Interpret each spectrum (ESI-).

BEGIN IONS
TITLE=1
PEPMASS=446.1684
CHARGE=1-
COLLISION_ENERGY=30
202.099 100 C11H12N3O-
225.052 50 C9H9N2O5-
96.009 40 C4H2NO2-
145.062 37 C5H9N2O3-
128.035 30 C5H6NO3-
428.156 16
324.121 7 C14H18N3O6- (loss of C6H6N2O)
227.104 6 C10H15N2O4-
127.051 5 C5H7N2O2-
84.045 4 C4H6NO-
110.025 4
255.110 3
210.077 3
416.204 3
END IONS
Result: Ion C20H24N5O7-, likely [M-H]- of C20H25N5O7; structure open. Class: Polypeptides. It comes off at 3.0 min.
Chance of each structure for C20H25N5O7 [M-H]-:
NC(=O)CCC(NC(=O)C(CC(=O)O)NC(=O)C(N)Cc1c[nH]c2ccccc12)C(=O)O 47%
none of these 53%

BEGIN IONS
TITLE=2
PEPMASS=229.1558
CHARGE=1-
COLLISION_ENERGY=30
229.156 100 C11H21N2O3- precursor
185.166 39 C10H21N2O- (loss of CO2)
116.072 29 C5H10NO2- (loss of C6H11NO)
82.066 2 C5H8N- (loss of C6H13NO3)
END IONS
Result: Ion formula C11H21N2O3-; adduct and structure open. Class: Carboxylic acids and derivatives. May be an in-source fragment. It comes off at 2.9 min.

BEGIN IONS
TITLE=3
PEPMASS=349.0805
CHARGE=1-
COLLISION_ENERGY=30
125.036 100 C5H5N2O2-
223.038 8 C7H12O6P- (loss of C5H6N2O2)
125.001 7 C2H6O4P-
205.027 5 C7H10O5P- (loss of C5H8N2O3)
187.109 4 C8H15N2O3- (loss of C4H3O5P)
END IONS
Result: Ion C12H18N2O8P-, likely [M-H]- of C12H19N2O8P; structure open. It comes off at 3.0 min.
Chance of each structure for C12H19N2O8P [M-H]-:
CCOP(=O)(O)OCC1OC(n2cc(C)c(=O)[nH]c2=O)CC1O (in silico) 10%
COP(=O)(OC)OCC1OC(n2cc(C)c(=O)[nH]c2=O)CC1O (in silico) 6%
none of these 84%

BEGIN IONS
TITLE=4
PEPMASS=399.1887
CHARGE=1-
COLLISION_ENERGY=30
399.189 100 C17H27N4O7- precursor
213.124 58 C10H17N2O3- (loss of C7H10N2O4)
381.178 27 C17H25N4O6- (loss of H2O)
128.035 17 C5H6NO3-
270.146 16 C12H20N3O4- (loss of C5H7NO3)
185.057 16 C7H9N2O4-
145.062 13 C5H9N2O3-
153.067 12 C7H9N2O2-
116.072 9 C5H10NO2-
183.113 8 C9H15N2O2-
124.040 7 C6H6NO2-
141.067 6 C6H9N2O2-
167.046 5 C7H7N2O3-
203.067 5 C7H11N2O5- (loss of C10H16N2O2)
END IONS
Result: Ion formula C17H27N4O7-; adduct and structure open. It comes off at 3.0 min.

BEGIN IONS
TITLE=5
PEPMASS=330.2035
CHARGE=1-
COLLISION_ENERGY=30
286.176 100 C13H24N3O4- (loss of C2H4O)
74.025 91 C2H4NO2-
128.035 59 C5H6NO3-
88.040 49 C3H6NO2-
242.187 45 C12H24N3O2- (loss of C3H4O3)
130.088 35 C6H12NO2-
199.072 24 C8H11N2O4- (loss of C7H17NO)
211.145 20 C11H19N2O2- (loss of C4H9NO3)
115.088 19 C5H11N2O-
241.120 17 C11H17N2O4- (loss of C4H11NO)
268.168 13
312.157 13
181.062 12 C8H9N2O3- (loss of C7H19NO2)
240.136 10 C11H18N3O3- (loss of C4H10O2)
END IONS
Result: Ion C15H28N3O5-, likely [M-H]- of C15H29N3O5; structure open. It comes off at 2.9 min.

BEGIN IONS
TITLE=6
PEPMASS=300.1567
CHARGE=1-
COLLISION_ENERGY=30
130.051 100 C5H8NO3- (loss of C8H14N2O2)
169.098 41 C8H13N2O2- (loss of C5H9NO3)
200.141 21 C9H18N3O2- (loss of C4H4O3)
300.156 21 C13H22N3O5- precursor
256.166 15 C12H22N3O3- (loss of CO2)
238.156 11 C12H20N3O2- (loss of CH2O3)
114.056 8 C5H8NO2- (loss of C8H14N2O3)
228.135 6 C10H18N3O3- (loss of C3H4O2)
73.041 3
END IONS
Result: Ion formula C13H22N3O5-; adduct and structure open. Class: Carboxylic acids and derivatives. It comes off at 3.0 min.

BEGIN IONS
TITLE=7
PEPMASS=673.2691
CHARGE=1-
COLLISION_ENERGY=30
145.062 100 C5H9N2O3-
673.268 99 C27H41N6O14- precursor
544.226 99 C22H34N5O11- (loss of C5H7NO3)
128.035 92 C5H6NO3-
655.258 72 C27H39N6O13- (loss of H2O)
350.135 61 C16H20N3O6-
526.215 57
496.205 48
509.189 44 C22H29N4O10- (loss of C5H12N2O4)
330.131 43 C13H20N3O7-
514.216 35
146.046 34 C5H8NO4-
196.061 32 C9H10NO4-
643.258 31 C26H39N6O13- (loss of CH2O)
END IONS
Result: Ion C27H41N6O14-, likely [M-H]- of C27H42N6O14; structure open. It comes off at 3.0 min.

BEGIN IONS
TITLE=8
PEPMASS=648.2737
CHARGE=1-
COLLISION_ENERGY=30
486.220 100 C20H32N5O9- (loss of C6H10O5)
128.035 93 C5H6NO3-
558.242 72 C23H36N5O11- (loss of C3H6O3)
429.199 66
357.178 66
648.270 16 C26H42N5O14- precursor
300.156 14 C13H22N3O5-
146.046 13 C5H8NO4-
187.072 10 C7H11N2O4-
110.025 10 C5H4NO2-
411.188 8
316.114 8 C24H14N-
559.246 6
442.230 5
END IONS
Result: Ion formula C26H42N5O14-; adduct and structure open. Class: Carboxylic acids and derivatives. It comes off at 3.0 min.

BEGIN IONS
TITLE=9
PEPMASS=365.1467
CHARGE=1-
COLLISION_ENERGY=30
335.136 100 C15H19N4O5- (loss of CH2O)
217.098 75 C12H13N2O2- (loss of C4H8N2O4)
186.056 39 C11H8NO2- (loss of C5H13N3O4)
73.041 16 C2H5N2O-
131.046 16 C4H7N2O3-
74.025 15 C2H4NO2-
260.105 10 C13H14N3O3- (loss of C3H7NO3)
113.036 9 C4H5N2O2-
85.041 8 C3H5N2O-
111.020 6 C4H3N2O2-
291.147 6 C14H19N4O3- (loss of C2H2O3)
329.183 5
160.077 5 C10H10NO-
203.082 4 C11H11N2O2- (loss of C5H10N2O4)
END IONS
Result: Ion C16H21N4O6-, likely [M-H]- of C16H22N4O6; structure open. Class: Polypeptides. It comes off at 3.0 min.

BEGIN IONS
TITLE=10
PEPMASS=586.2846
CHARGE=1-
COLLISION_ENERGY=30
542.258 100 C22H36N7O9- (loss of C2H4O)
438.199 18 C19H28N5O7- (loss of C5H12N2O3)
421.172 15 C19H25N4O7- (loss of C5H15N3O3)
185.093 13 C8H13N2O3-
341.183 11 C15H25N4O5-
586.283 10 C24H40N7O10- precursor
512.248 10 C21H34N7O8- (loss of C3H6O2)
524.248 4 C22H34N7O8- (loss of C2H6O2)
543.263 3
END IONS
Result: Ion C24H40N7O10-, likely [M-H]- of C24H41N7O10; structure open. Class: Carboxylic acids and derivatives. It comes off at 3.0 min.
Chance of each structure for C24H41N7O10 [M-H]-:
CC(NC(=O)C1CCCN1C(=O)C(NC(=O)C(NC(=O)C(CC(N)=O)NC(=O)C(N)CO)C(C)O)C(C)C)C(=O)O (in silico) 12%
none of these 88%

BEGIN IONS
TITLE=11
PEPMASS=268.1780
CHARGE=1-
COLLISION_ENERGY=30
226.156 100 C11H20N3O2- (loss of CH2N2)
268.178 15 C12H22N5O2- precursor
251.152 5 C12H19N4O2- (loss of NH3)
166.124 5 C10H16NO- (loss of C2H6N4O)
154.125 4 C9H16NO- (loss of C3H6N4O)
209.129 3
END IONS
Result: Ion C12H22N5O2-, likely [M-H]- of C12H23N5O2; structure open. Class: Carboxylic acids and derivatives. It comes off at 3.0 min.
Chance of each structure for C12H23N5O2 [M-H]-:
cyclo(L-Leu-Arg), CC(C)CC1NC(=O)C(CCCNC(=N)N)NC1=O 10%
2-[3-(5-acetyl-1-ethyl-3-oxopiperazin-2-yl)propyl]guanidine, CCN1CC(C(C)=O)NC(=O)C1CCCN=C(N)N 4%
none of these 86%

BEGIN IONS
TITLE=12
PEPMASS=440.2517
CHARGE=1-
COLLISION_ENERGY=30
114.020 100 C4H4NO3-
440.252 92 C20H34N5O6- precursor
184.109 60 C8H14N3O2-
96.009 57 C4H2NO2-
211.145 33 C11H19N2O2-
325.225 32 C16H29N4O3- (loss of C4H5NO3)
210.088 30 C9H12N3O3-
113.072 26 C5H9N2O-
228.099 25 C9H14N3O4-
422.242 15 C20H32N5O5- (loss of H2O)
70.030 10 C3H4NO-
307.213 9
131.046 6 C4H7N2O3-
129.104 4
END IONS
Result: Ion formula C20H34N5O6-; adduct and structure open. It comes off at 3.0 min.

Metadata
Sample origin: Lacticaseibacillus casei
MS platform: Thermo Orbitrap Exploris 120
This injection: method: negative ion mode, reversed phase; treatment: hydrogen peroxide oxidative stress; genotype: wild type; medium: MRS; material: bacterial cells; time: 2 hours; dose: 1.5 mM
Dataset: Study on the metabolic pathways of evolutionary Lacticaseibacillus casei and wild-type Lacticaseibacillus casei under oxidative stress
